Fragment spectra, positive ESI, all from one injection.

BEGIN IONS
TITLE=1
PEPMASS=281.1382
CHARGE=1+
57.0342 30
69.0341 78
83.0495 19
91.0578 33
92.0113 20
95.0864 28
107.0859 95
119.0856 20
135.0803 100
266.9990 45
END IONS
Composition C15H21O5+; not identified further. Eluted at 556 s.
Assigned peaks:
- 57.0342 C3H5O+
- 69.0341 C4H5O+
- 83.0495 C5H7O+
- 95.0864 C7H11+
- 107.0859 C8H11+
- 119.0856 C9H11+
- 135.0803 C9H11O+
Ranked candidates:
- Cc1ccc(C2OC(CO)C(O)C(C(O)CO)O2)cc1C as [M+H-H2O]+, p=0.08
- Cc1ccc(C2OCC3OCC(O)C(O)C3O2)cc1C as [M+H]+ (in silico), p=0.04
- not listed, p=0.88

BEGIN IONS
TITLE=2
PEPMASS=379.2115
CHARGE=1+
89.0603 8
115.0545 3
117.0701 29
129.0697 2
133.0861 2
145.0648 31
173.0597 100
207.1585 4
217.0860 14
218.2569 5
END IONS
C21H31O6+; most likely C21H30O6 as [M+H]+. No structure assigned. Eluted at 549 s.
Assigned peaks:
- 117.0701 C9H9+
- 145.0648 C10H9O+
- 173.0597 C11H9O2+
- 207.1585 C10H23O4+
- 217.0860 C13H13O3+

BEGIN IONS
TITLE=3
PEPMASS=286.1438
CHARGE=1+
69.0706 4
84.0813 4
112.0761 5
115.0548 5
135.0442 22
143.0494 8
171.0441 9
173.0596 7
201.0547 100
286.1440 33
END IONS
[M+H]+ of Piperine (C17H19NO3); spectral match. O=C(C=CC=Cc1ccc2c(c1)OCO2)N1CCCCC1. Belongs to Alkaloids and derivatives. Eluted at 546 s.
Assigned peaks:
- 69.0706 C5H9+
- 84.0813 C5H10N+ tetrahydropyridinium (piperidine type)
- 112.0761 C6H10NO+ (piece *C(=O)N1CCCCC1)
- 115.0548 C9H7+
- 135.0442 C8H7O2+
- 143.0494 C10H7O+
- 171.0441 C11H7O2+
- 173.0596 C11H9O2+ (piece *C=CC=Cc1ccc2c(c1)OCO2)
- 201.0547 C12H9O3+ (piece *C(=O)C=CC=Cc1ccc2c(c1)OCO2)
- 286.1440 C17H20NO3+ precursor

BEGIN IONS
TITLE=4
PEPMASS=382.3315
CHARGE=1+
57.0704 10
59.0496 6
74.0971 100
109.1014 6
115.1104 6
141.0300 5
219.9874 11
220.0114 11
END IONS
Composition C23H44NO3+; not identified further. Likely class: Fatty Acyls. Eluted at 549 s.
Assigned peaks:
- 57.0704 C4H9+
- 59.0496 C3H7O+
- 74.0971 C4H12N+
- 109.1014 C8H13+

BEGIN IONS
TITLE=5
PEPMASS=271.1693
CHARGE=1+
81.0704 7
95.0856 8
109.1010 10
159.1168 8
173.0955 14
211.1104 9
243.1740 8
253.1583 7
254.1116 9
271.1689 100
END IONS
Composition C18H23O2+; not identified further. Eluted at 576 s.
Assigned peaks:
- 81.0704 C6H9+
- 95.0856 C7H11+
- 109.1010 C8H13+
- 159.1168 C12H15+
- 173.0955 C12H13O+ loss of C6H10O
- 243.1740 C17H23O+ loss of CO
- 253.1583 C18H21O+ loss of H2O
- 271.1689 C18H23O2+ precursor

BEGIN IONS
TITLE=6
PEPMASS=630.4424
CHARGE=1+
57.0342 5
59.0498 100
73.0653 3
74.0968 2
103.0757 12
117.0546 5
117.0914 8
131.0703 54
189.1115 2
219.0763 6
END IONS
C30H64NO12+; most likely C30H60O12 as [M+NH4]+. No structure assigned. Eluted at 505 s.
Assigned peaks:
- 57.0342 C3H5O+
- 59.0498 C3H7O+
- 103.0757 C5H11O2+
- 117.0546 C5H9O3+
- 117.0914 C6H13O2+
- 131.0703 C6H11O3+
Ranked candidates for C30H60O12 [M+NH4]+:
- CC(O)COC(C)COC(C)COC(C)COC(C)COC(C)COC(C)COC(C)COC(C)COC(C)C(=O)O (in silico), p=0.11
- CC(O)COC(C)COC(C)COC(C)COC(C)COC(C)COC(C)COC(C)COC(C)COCCC(=O)O, p=0.04
- not listed, p=0.85

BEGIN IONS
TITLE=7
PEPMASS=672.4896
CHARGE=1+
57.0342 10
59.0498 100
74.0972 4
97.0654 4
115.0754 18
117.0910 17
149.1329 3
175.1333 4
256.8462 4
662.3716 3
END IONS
C33H70NO12+; most likely C33H66O12 as [M+NH4]+. No structure assigned. Likely class: Organooxygen compounds. Eluted at 553 s.
Assigned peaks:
- 57.0342 C3H5O+
- 59.0498 C3H7O+
- 115.0754 C6H11O2+
- 117.0910 C6H13O2+
- 175.1333 C9H19O3+
Ranked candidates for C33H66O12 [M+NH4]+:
- CC(O)COC(C)COC(C)COC(C)COC(C)COC(C)COC(C)COC(C)COC(C)COC(C)COCC1CO1 (in silico), p=0.08
- CC(CO)OCC(C)OCC(C)OCC(C)OCC(C)OCC(C)OCC(C)OCC(C)OCC(C)OCC(C)OCC1CO1 (in silico), p=0.03
- not listed, p=0.89

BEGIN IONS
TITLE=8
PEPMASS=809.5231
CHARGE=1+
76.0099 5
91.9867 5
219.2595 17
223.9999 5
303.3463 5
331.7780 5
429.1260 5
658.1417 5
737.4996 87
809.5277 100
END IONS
Unassigned. Eluted at 579 s.

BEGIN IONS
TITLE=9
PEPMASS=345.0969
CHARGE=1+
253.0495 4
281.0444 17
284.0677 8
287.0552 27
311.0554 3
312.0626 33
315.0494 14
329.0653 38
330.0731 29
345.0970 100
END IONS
Neutral formula C18H16O7 ([M+H]+); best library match santin, SMILES COc1ccc(-c2oc3cc(O)c(OC)c(O)c3c(=O)c2OC)cc1. (Phenylpropanoids and polyketides / Flavonoids). Eluted at 547 s.
Assigned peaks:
- 253.0495 C15H9O4+ loss of C3H8O3
- 281.0444 C16H9O5+ loss of C2H8O2
- 284.0677 C16H12O5+•
- 287.0552 C15H11O6+ loss of C3H6O
- 311.0554 C17H11O6+ loss of CH6O
- 312.0626 C17H12O6+•
- 329.0653 C17H13O7+ loss of CH4
- 330.0731 C17H14O7+•
- 345.0970 C18H17O7+ precursor

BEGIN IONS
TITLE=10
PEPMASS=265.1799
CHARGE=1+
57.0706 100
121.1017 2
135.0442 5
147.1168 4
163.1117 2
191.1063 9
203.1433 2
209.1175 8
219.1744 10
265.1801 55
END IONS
C16H25O3+; most likely C16H24O3 as [M+H]+. No structure assigned. Eluted at 560 s.
Assigned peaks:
- 57.0706 C4H9+
- 135.0442 C8H7O2+
- 191.1063 C12H15O2+ loss of C4H10O
- 209.1175 C12H17O3+ loss of C4H8
- 219.1744 C15H23O+ loss of CH2O2
- 265.1801 C16H25O3+ precursor
Ranked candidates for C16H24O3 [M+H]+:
- 2-(3,5-ditert-butyl-4-hydroxyphenyl)acetic acid, CC(C)(C)c1cc(CC(=O)O)cc(C(C)(C)C)c1O, p=0.16
- 1-(3,5-ditert-butyl-4-hydroxyphenyl)-2-hydroxyethanone, CC(C)(C)c1cc(C(=O)CO)cc(C(C)(C)C)c1O (in silico), p=0.03
- not listed, p=0.81

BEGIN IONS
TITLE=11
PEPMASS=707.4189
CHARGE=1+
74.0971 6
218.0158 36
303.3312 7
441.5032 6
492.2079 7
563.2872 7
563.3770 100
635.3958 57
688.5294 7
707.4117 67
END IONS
No confident match or formula. Eluted at 563 s.

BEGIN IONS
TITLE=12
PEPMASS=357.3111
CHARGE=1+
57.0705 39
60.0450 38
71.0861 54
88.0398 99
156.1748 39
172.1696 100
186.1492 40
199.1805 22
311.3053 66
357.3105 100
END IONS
C20H41N2O3+; most likely C20H40N2O3 as [M+H]+. No structure assigned. Likely class: Carboxylic acids and derivatives. Eluted at 532 s.
Assigned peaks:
- 57.0705 C4H9+
- 60.0450 C2H6NO+
- 71.0861 C5H11+
- 88.0398 C3H6NO2+
- 156.1748 C10H22N+
- 172.1696 C10H22NO+
- 186.1492 C10H20NO2+
- 199.1805 C11H23N2O+
- 311.3053 C19H39N2O+ loss of CH2O2
- 357.3105 C20H41N2O3+ precursor

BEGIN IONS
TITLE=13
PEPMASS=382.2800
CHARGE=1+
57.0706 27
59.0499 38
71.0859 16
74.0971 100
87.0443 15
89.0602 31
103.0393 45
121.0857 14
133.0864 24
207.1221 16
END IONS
Composition C18H40NO7+; not identified further. Eluted at 548 s.
Assigned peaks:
- 57.0706 C4H9+
- 59.0499 C3H7O+
- 71.0859 C5H11+
- 87.0443 C4H7O2+
- 89.0602 C4H9O2+
- 103.0393 C4H7O3+
- 121.0857 C5H13O3+
- 133.0864 C6H13O3+
- 207.1221 C9H19O5+

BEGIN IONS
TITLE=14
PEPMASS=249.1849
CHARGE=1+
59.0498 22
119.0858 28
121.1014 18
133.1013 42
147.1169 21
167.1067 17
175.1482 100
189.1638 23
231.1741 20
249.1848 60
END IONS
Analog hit: Walleminone | C=C1CC(O)C(O)C(C)C(=O)CC2C1CC2(C)C | [M+H-H2O]+ | delta +14.0157 | +CH2. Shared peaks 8, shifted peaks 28. Ion formula C16H25O2+. Reads as one more CH2 (methylated form or homolog). The scaffold is a hypothesis. Eluted at 551 s.
Assigned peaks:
- 119.0858 C9H11+
- 121.1014 C9H13+
- 133.1013 C10H13+
- 147.1169 C11H15+
- 175.1482 C13H19+ loss of C3H6O2
- 189.1638 C14H21+ loss of C2H4O2
- 231.1741 C16H23O+ loss of H2O
- 249.1848 C16H25O2+ precursor

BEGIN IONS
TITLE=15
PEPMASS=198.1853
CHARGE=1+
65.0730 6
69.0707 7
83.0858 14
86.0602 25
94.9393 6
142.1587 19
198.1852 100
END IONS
C12H24NO+; most likely C12H23NO as [M+H]+. No structure assigned. Eluted at 548 s.
Assigned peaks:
- 69.0707 C5H9+
- 83.0858 C6H11+
- 86.0602 C4H8NO+
- 142.1587 C9H20N+ loss of C3H4O
- 198.1852 C12H24NO+ precursor
Ranked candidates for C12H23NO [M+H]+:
- Azacyclotridecan-2-one, O=C1CCCCCCCCCCCN1, p=0.28
- not listed, p=0.72

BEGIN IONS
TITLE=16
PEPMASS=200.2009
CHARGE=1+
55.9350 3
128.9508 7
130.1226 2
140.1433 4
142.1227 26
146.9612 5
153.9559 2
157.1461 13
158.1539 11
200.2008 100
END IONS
C12H26NO+; most likely C12H25NO as [M+H]+. No structure assigned. Eluted at 513 s.
Assigned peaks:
- 130.1226 C7H16NO+ loss of C5H10
- 140.1433 C9H18N+ loss of C3H8O
- 142.1227 C8H16NO+ loss of C4H10
- 158.1539 C9H20NO+ loss of C3H6
- 200.2008 C12H26NO+ precursor

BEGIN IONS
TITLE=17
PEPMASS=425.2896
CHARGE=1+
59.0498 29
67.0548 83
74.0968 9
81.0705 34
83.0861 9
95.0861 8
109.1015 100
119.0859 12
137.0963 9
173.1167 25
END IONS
Composition C24H41O6+; not identified further. Eluted at 584 s.
Assigned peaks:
- 59.0498 C3H7O+
- 67.0548 C5H7+
- 81.0705 C6H9+
- 83.0861 C6H11+
- 95.0861 C7H11+
- 109.1015 C8H13+
- 119.0859 C9H11+
- 137.0963 C9H13O+
- 173.1167 C9H17O3+

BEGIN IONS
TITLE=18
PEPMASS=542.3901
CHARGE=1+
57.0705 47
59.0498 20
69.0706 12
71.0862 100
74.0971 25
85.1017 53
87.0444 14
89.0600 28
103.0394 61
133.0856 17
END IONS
Composition C26H56NO10+; not identified further. Likely class: Carboxylic acids and derivatives. Eluted at 583 s.
Assigned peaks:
- 57.0705 C4H9+
- 59.0498 C3H7O+
- 69.0706 C5H9+
- 71.0862 C5H11+
- 85.1017 C6H13+
- 87.0444 C4H7O2+
- 89.0600 C4H9O2+
- 103.0394 C4H7O3+
- 133.0856 C6H13O3+

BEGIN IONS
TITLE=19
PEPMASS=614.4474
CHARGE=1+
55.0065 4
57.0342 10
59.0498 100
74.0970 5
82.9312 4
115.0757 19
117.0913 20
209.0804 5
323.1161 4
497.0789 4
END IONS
C30H64NO11+; most likely C30H60O11 as [M+NH4]+. No structure assigned. Likely class: Organooxygen compounds. Eluted at 518 s.
Assigned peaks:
- 57.0342 C3H5O+
- 59.0498 C3H7O+
- 115.0757 C6H11O2+
- 117.0913 C6H13O2+
- 209.0804 C11H13O4+
Ranked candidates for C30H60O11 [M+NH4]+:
- CC(O)COC(C)COC(C)COC(C)COC(C)COC(C)COC(C)COC(C)COC(C)COCC1CO1 (in silico), p=0.16
- CC(CO)OCC(C)OCC(C)OCC(C)OCC(C)OCC(C)OCC(C)OCC(C)OCC(C)OCC1CO1 (in silico), p=0.06
- not listed, p=0.78

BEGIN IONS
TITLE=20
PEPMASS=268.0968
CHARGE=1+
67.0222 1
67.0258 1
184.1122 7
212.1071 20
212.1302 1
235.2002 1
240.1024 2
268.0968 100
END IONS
Composition C16H14NO3+; not identified further. Likely class: Coumarins and derivatives. May be an in-source fragment. Eluted at 544 s.
Assigned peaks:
- 184.1122 C13H14N+ loss of C3O3
- 212.1071 C14H14NO+ loss of C2O2
- 240.1024 C15H14NO2+ loss of CO
- 268.0968 C16H14NO3+ precursor

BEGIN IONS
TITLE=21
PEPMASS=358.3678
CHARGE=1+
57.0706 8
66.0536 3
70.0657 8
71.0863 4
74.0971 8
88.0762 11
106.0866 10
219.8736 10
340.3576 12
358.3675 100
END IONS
Composition C22H48NO2+; not identified further. Likely class: Fatty Acyls. Eluted at 587 s.
Assigned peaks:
- 57.0706 C4H9+
- 71.0863 C5H11+
- 340.3576 C22H46NO+ loss of H2O
- 358.3675 C22H48NO2+ precursor

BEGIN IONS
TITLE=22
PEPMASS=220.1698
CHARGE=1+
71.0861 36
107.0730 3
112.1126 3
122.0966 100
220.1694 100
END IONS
C14H22NO+; most likely C14H21NO as [M+H]+. No structure assigned. Likely class: Benzene and substituted derivatives. Eluted at 557 s.
Assigned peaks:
- 71.0861 C5H11+
- 122.0966 C8H12N+ loss of C6H10O
- 220.1694 C14H22NO+ precursor
Ranked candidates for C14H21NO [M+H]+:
- N-(3,5-dimethylphenyl)-2-ethylbutanamide, CCC(CC)C(=O)Nc1cc(C)cc(C)c1, p=0.13
- N-(2,6-dimethylphenyl)-2,3-dimethylbutanamide, Cc1cccc(C)c1NC(=O)C(C)C(C)C, p=0.06
- N-(2,4-dimethylphenyl)-2-ethylbutanamide, CCC(CC)C(=O)Nc1ccc(C)cc1C, p=0.05
- not listed, p=0.76

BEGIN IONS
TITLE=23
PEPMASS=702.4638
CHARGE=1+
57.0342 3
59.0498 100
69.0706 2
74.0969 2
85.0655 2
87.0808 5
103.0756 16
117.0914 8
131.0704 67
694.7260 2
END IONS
C33H68NO14+; most likely C33H64O14 as [M+NH4]+. No structure assigned. Likely class: Carboxylic acids and derivatives. Eluted at 563 s.
Assigned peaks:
- 59.0498 C3H7O+
- 87.0808 C5H11O+
- 103.0756 C5H11O2+
- 117.0914 C6H13O2+
- 131.0704 C6H11O3+

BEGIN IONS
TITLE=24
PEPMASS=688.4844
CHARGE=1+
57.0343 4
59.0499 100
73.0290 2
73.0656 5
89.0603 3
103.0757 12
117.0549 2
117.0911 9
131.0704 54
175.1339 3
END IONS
C33H70NO13+; most likely C33H66O13 as [M+NH4]+. No structure assigned. Likely class: Organooxygen compounds. Eluted at 541 s.
Assigned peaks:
- 59.0499 C3H7O+
- 73.0656 C4H9O+
- 103.0757 C5H11O2+
- 117.0911 C6H13O2+
- 131.0704 C6H11O3+
Ranked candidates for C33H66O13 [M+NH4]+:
- CC(O)COC(C)COC(C)COC(C)COC(C)COC(C)COC(C)COC(C)COC(C)COC(C)COC(C)C(=O)O (in silico), p=0.10
- CC(O)COC(C)COC(C)COC(C)COC(C)COC(C)COC(C)COC(C)COC(C)COC(C)COCCC(=O)O, p=0.08
- not listed, p=0.82

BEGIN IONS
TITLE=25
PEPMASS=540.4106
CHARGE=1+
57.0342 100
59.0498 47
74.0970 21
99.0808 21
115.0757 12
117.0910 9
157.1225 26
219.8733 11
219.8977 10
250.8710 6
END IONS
Composition C27H58NO9+; not identified further. Likely class: Organooxygen compounds. Eluted at 571 s.
Assigned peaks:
- 57.0342 C3H5O+
- 59.0498 C3H7O+
- 99.0808 C6H11O+
- 115.0757 C6H11O2+
- 117.0910 C6H13O2+
- 157.1225 C9H17O2+

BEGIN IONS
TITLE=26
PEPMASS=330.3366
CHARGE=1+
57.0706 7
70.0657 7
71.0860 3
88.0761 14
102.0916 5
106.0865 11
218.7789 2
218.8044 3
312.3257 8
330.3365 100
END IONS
Composition C20H44NO2+; not identified further. Eluted at 552 s.
Assigned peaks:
- 57.0706 C4H9+
- 71.0860 C5H11+
- 312.3257 C20H42NO+ loss of H2O
- 330.3365 C20H44NO2+ precursor

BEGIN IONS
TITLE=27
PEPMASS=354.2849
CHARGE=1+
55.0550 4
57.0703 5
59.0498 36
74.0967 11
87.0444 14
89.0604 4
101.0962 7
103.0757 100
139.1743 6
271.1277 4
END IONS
C17H40NO6+; most likely C17H36O6 as [M+NH4]+. No structure assigned. Likely class: Organooxygen compounds. Eluted at 561 s.
Assigned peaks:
- 55.0550 C4H7+
- 57.0703 C4H9+
- 59.0498 C3H7O+
- 87.0444 C4H7O2+
- 89.0604 C4H9O2+
- 101.0962 C6H13O+
- 103.0757 C5H11O2+
Ranked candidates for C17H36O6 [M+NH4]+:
- CCCCOCCOCCOCOCCOCCOCCCC, p=0.42
- not listed, p=0.58

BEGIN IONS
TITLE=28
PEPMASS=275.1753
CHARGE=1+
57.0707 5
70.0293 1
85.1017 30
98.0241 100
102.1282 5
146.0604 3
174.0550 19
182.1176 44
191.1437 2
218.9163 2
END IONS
C16H23N2O2+; most likely C16H22N2O2 as [M+H]+. No structure assigned. Likely class: Benzene and substituted derivatives. Eluted at 551 s.
Assigned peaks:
- 57.0707 C4H9+
- 85.1017 C6H13+
- 98.0241 C4H4NO2+
- 102.1282 C6H16N+
- 174.0550 C10H8NO2+
- 182.1176 C10H16NO2+ loss of C6H7N

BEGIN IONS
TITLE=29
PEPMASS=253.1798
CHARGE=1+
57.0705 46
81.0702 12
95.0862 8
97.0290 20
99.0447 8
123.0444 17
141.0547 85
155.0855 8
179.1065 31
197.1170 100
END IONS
C15H25O3+; most likely C15H24O3 as [M+H]+. No structure assigned. Eluted at 571 s.
Assigned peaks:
- 57.0705 C4H9+
- 81.0702 C6H9+
- 95.0862 C7H11+
- 97.0290 C5H5O2+
- 99.0447 C5H7O2+
- 123.0444 C7H7O2+
- 141.0547 C7H9O3+
- 155.0855 C12H11+ loss of C3H14O3
- 179.1065 C11H15O2+ loss of C4H10O
- 197.1170 C11H17O3+ loss of C4H8
Ranked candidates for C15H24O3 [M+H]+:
- 5,7-ditert-butyl-8-oxabicyclo[3.2.1]octane-3,6-dione, CC(C)(C)C1C(=O)C2(C(C)(C)C)CC(=O)CC1O2, p=0.09
- CC(C)(C)CC(=O)C=CC=CC(=O)OC(C)(C)C (in silico), p=0.04
- not listed, p=0.87

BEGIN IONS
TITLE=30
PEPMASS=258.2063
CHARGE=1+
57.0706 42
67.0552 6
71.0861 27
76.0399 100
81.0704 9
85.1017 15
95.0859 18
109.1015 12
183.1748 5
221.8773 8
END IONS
[M+H]+, C14H27NO3, CCCCCCCCCCCC(=O)NCC(=O)O, N-Lauroylglycine [level 2] Branching and double-bond position are not determined by this spectrum. Eluted at 573 s.
Assigned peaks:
- 57.0706 C4H9+
- 67.0552 C5H7+
- 71.0861 C5H11+
- 76.0399 C2H6NO2+
- 81.0704 C6H9+
- 85.1017 C6H13+
- 95.0859 C7H11+
- 109.1015 C8H13+

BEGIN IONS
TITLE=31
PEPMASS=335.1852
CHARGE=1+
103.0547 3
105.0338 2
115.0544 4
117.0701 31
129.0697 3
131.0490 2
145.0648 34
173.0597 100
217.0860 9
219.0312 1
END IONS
C19H27O5+; most likely C19H26O5 as [M+H]+. No structure assigned. Eluted at 511 s.
Assigned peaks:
- 117.0701 C9H9+
- 145.0648 C10H9O+
- 173.0597 C11H9O2+
- 217.0860 C13H13O3+

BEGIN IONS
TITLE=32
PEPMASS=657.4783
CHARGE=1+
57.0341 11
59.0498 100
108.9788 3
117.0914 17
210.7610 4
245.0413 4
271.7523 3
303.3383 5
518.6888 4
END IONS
PPG (11), CC(O)COC(C)COC(C)COC(C)COC(C)COC(C)COC(C)COC(C)COC(C)COC(C)COC(C)CO; C33H68O12, [M+H]+. No standard was run. Eluted at 536 s.
Assigned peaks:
- 57.0341 C3H5O+
- 59.0498 C3H7O+
- 117.0914 C6H13O2+
Ranked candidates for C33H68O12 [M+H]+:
- PPG (11), CC(O)COC(C)COC(C)COC(C)COC(C)COC(C)COC(C)COC(C)COC(C)COC(C)COC(C)CO, p=0.94
- not listed, p=0.06

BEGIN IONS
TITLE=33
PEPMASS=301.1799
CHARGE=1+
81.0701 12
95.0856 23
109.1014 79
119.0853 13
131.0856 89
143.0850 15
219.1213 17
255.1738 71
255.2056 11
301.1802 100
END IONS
C19H25O3+; most likely C19H24O3 as [M+H]+. No structure assigned. Eluted at 550 s.
Assigned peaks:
- 81.0701 C6H9+
- 95.0856 C7H11+
- 109.1014 C8H13+
- 119.0853 C9H11+
- 131.0856 C10H11+
- 143.0850 C11H11+
- 255.1738 C18H23O+ loss of CH2O2
- 301.1802 C19H25O3+ precursor
Ranked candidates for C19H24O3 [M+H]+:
- Angustanoic acid G, CC(=O)c1ccc2c(c1)CCC1C(C)(C(=O)O)CCCC21C, p=0.49
- not listed, p=0.51

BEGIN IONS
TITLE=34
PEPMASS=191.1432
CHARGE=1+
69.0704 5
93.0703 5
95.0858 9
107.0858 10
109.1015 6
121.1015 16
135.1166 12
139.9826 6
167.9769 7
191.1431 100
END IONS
Composition C13H19O+; not identified further. Eluted at 557 s.
Assigned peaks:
- 69.0704 C5H9+
- 93.0703 C7H9+ loss of C6H10O
- 95.0858 C7H11+ loss of C6H8O
- 107.0858 C8H11+ loss of C5H8O
- 109.1015 C8H13+ loss of C5H6O
- 121.1015 C9H13+ loss of C4H6O
- 135.1166 C10H15+ loss of C3H4O
- 191.1431 C13H19O+ precursor

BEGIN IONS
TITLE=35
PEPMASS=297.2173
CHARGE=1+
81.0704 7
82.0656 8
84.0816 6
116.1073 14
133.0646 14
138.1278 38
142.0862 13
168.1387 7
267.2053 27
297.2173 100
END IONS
Composition C16H29N2O3+; not identified further. Eluted at 547 s.
Assigned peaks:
- 81.0704 C6H9+
- 82.0656 C5H8N+
- 84.0816 C5H10N+
- 116.1073 C6H14NO+
- 133.0646 C9H9O+
- 138.1278 C9H16N+
- 142.0862 C7H12NO2+
- 168.1387 C10H18NO+
- 297.2173 C16H29N2O3+ precursor

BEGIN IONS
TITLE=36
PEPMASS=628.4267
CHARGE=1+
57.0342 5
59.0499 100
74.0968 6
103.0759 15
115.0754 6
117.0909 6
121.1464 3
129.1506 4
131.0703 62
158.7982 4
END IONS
C30H62NO12+; most likely C30H58O12 as [M+NH4]+. No structure assigned. Eluted at 522 s.
Assigned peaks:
- 57.0342 C3H5O+
- 59.0499 C3H7O+
- 103.0759 C5H11O2+
- 115.0754 C6H11O2+
- 117.0909 C6H13O2+
- 131.0703 C6H11O3+

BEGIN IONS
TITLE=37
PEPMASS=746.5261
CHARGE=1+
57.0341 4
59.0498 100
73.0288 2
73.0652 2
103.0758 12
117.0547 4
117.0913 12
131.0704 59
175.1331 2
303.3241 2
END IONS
C36H76NO14+; most likely C36H72O14 as [M+NH4]+. No structure assigned. Likely class: Organooxygen compounds. Eluted at 563 s.
Assigned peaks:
- 59.0498 C3H7O+
- 103.0758 C5H11O2+
- 117.0913 C6H13O2+
- 131.0704 C6H11O3+
Ranked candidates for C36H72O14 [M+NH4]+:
- CC(O)COC(C)COC(C)COC(C)COC(C)COC(C)COC(C)COC(C)COC(C)COC(C)COC(C)COCCC(=O)O, p=0.16
- not listed, p=0.84

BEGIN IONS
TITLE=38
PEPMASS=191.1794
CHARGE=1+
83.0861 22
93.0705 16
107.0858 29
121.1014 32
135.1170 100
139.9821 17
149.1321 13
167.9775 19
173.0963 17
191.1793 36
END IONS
Composition C14H23+; not identified further. Eluted at 522 s.
Assigned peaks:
- 83.0861 C6H11+
- 93.0705 C7H9+ loss of C7H14
- 107.0858 C8H11+ loss of C6H12
- 121.1014 C9H13+ loss of C5H10
- 135.1170 C10H15+ loss of C4H8
- 149.1321 C11H17+ loss of C3H6
- 191.1793 C14H23+ precursor

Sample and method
Source given for the study: environmental samples
Mass spectrometer: Q Exactive HF
Preparation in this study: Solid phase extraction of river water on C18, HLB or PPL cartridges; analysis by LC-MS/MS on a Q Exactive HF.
Material: river water dissolved organic matter
Extract: C18 solid phase extraction
Project: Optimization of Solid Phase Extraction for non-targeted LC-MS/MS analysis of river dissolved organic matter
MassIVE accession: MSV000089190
